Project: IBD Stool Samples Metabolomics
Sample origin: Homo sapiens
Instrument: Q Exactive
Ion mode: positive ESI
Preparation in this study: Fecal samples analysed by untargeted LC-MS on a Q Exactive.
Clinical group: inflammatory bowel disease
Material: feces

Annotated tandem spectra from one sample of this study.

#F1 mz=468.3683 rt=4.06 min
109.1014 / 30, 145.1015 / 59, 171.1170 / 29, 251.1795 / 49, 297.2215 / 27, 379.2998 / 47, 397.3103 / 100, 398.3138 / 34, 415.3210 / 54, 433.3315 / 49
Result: Likely formula C27H46O5 ([M+NH4]+, ion C27H50NO5+). Class: Steroids and steroid derivatives.
Candidates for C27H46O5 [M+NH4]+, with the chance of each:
5-Cholestene-3beta,7alpha,12alpha,24,25-pentol, CC(CCC(O)C(C)(C)O)C1CCC2C3C(O)C=C4CC(O)CCC4(C)C3CC(O)C12C, p=8%
CC(C)C(O)C=CC(C)C1CC(O)C2C1(C)CCC1C3(C)CCC(O)CC3C(O)CC12O, p=3%
something else, p=89%
Peak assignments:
433.3315: C27H45O4+
415.3210: C27H43O3+
397.3103: C27H41O2+
379.2998: C27H39O+
251.1795: C19H23+
171.1170: C13H15+
145.1015: C11H13+
109.1014: C8H13+

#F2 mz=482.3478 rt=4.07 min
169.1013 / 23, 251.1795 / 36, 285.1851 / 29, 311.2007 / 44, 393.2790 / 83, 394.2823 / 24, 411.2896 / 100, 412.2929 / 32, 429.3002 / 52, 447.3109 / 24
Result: Likely formula C27H44O6 ([M+NH4]+, ion C27H48NO6+). Class: Steroids and steroid derivatives.
Peak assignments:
447.3109: C27H43O5+
429.3002: C27H41O4+
411.2896: C27H39O3+
393.2790: C27H37O2+
251.1795: C19H23+
169.1013: C13H13+

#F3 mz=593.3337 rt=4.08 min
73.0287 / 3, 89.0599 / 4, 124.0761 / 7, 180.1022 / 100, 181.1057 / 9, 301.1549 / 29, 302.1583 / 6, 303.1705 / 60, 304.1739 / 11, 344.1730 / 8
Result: Likely formula C33H44N4O6 ([M+H]+, ion C33H45N4O6+). Class: Tetrapyrroles and derivatives.
Candidates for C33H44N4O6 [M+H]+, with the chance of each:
Urobilinogen, CCC1=C(C)C(Cc2[nH]c(Cc3[nH]c(CC4NC(=O)C(C)=C4CC)c(C)c3CCC(=O)O)c(CCC(=O)O)c2C)NC1=O, p=47%
CCC1=C(C)C(Cc2[nH]c(Cc3[nH]c(CC4NC(=O)C(CC)=C4C)c(C)c3CCC(=O)O)c(CCC(=O)O)c2C)NC1=O, p=14%
something else, p=39%
Peak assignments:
303.1705: C17H23N2O3+
301.1549: C17H21N2O3+
180.1022: C10H14NO2+
124.0761: C7H10NO+

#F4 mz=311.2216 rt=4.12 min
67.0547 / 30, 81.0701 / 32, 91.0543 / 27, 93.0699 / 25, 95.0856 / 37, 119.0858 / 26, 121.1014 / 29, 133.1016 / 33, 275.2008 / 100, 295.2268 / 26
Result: The ion is C18H31O4+. Class: Fatty Acyls.
Peak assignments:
275.2008: C18H27O2+
133.1016: C10H13+
121.1014: C9H13+
119.0858: C9H11+
95.0856: C7H11+
93.0699: C7H9+
91.0543: C7H7+
81.0701: C6H9+
67.0547: C5H7+

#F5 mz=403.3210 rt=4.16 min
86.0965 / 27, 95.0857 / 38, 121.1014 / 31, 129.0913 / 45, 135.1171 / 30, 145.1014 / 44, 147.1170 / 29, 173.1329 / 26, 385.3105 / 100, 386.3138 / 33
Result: Formula only (level 4): ion C26H43O3+; adduct uncertain.
Peak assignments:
385.3105: C26H41O2+
173.1329: C13H17+
147.1170: C11H15+
145.1014: C11H13+
135.1171: C10H15+
129.0913: C7H13O2+
121.1014: C9H13+
95.0857: C7H11+

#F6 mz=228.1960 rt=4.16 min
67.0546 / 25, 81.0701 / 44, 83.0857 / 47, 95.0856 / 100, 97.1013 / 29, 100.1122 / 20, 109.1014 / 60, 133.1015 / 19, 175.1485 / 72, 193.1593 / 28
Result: The ion is C13H26NO2+. Class: Fatty Acyls.
Peak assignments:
193.1593: C13H21O+
175.1485: C13H19+
133.1015: C10H13+
109.1014: C8H13+
100.1122: C6H14N+
97.1013: C7H13+
95.0856: C7H11+
83.0857: C6H11+
81.0701: C6H9+
67.0546: C5H7+

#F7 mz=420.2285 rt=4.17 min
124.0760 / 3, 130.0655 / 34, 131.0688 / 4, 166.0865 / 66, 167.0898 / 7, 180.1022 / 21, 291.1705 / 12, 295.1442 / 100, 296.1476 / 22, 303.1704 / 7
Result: Best ion formula, uncertain: C25H30N3O3+.
Peak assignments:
303.1704: C17H23N2O3+
295.1442: C18H19N2O2+
291.1705: C16H23N2O3+
180.1022: C10H14NO2+
166.0865: C9H12NO2+
130.0655: C9H8N+

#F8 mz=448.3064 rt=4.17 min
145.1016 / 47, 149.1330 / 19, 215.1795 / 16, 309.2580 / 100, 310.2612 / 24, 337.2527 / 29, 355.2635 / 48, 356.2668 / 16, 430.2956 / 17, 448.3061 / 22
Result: The ion is C26H42NO5+.
Peak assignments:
448.3061: precursor
430.2956: C26H40NO4+
355.2635: C24H35O2+
337.2527: C24H33O+
309.2580: C23H33+
215.1795: C16H23+
149.1330: C11H17+
145.1016: C11H13+

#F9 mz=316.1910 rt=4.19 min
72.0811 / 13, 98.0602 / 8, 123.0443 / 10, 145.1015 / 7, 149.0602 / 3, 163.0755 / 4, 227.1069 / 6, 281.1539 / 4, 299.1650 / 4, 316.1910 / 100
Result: The ion is C19H26NO3+.
Peak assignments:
316.1910: precursor
299.1650: C19H23O3+
281.1539: C19H21O2+
227.1069: C15H15O2+
163.0755: C10H11O2+
149.0602: C9H9O2+
145.1015: C11H13+
123.0443: C7H7O2+
98.0602: C5H8NO+
72.0811: C4H10N+

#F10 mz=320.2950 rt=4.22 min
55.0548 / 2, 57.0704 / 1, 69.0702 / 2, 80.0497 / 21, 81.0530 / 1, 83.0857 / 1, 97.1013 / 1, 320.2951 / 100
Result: Likely formula C21H38NO ([M]+, ion C21H38NO+). Class: Pyridines and derivatives.
Candidates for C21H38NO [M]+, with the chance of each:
16-pyridin-1-ium-1-ylhexadecan-1-ol, OCCCCCCCCCCCCCCCC[n+]1ccccc1, p=16%
something else, p=84%
Peak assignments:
320.2951: precursor
83.0857: C6H11+
80.0497: C5H6N+
69.0702: C5H9+
55.0548: C4H7+

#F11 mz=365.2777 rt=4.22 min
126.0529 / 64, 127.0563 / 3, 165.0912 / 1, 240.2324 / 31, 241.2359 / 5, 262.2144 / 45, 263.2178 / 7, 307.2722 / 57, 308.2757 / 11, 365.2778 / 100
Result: [M+Na]+ of C19H38N2O3: Lauramidopropyl betaine, CCCCCCCCCCCC(=O)NCCC[N+](C)(C)CC(=O)[O-], or an isomer much like it. Class: Carboxylic acids and derivatives.
Candidates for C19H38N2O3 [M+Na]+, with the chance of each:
Lauramidopropyl betaine, CCCCCCCCCCCC(=O)NCCC[N+](C)(C)CC(=O)[O-], p=93%
something else, p=7%
Peak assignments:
365.2778: precursor
307.2722: C17H36N2NaO+
262.2144: C15H29NNaO+
240.2324: C15H30NO+
126.0529: C4H9NNaO2+

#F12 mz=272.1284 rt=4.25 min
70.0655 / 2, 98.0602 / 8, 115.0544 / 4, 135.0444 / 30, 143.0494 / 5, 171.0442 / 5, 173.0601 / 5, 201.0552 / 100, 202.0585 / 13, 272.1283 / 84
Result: Piperyline, C16H17NO3, [M+H]+, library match (level 2). SMILES O=C(C=CC=Cc1ccc2c(c1)OCO2)N1CCCC1.
Peak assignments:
272.1283: precursor
201.0552: C12H9O3+ (*C(=O)C=CC=Cc1ccc2c(c1)OCO2)
173.0601: C11H9O2+ (*C=CC=Cc1ccc2c(c1)OCO2)
171.0442: C11H7O2+
143.0494: C10H7O+
135.0444: C8H7O2+
115.0544: C9H7+
98.0602: C5H8NO+ (*C(=O)N1CCCC1)
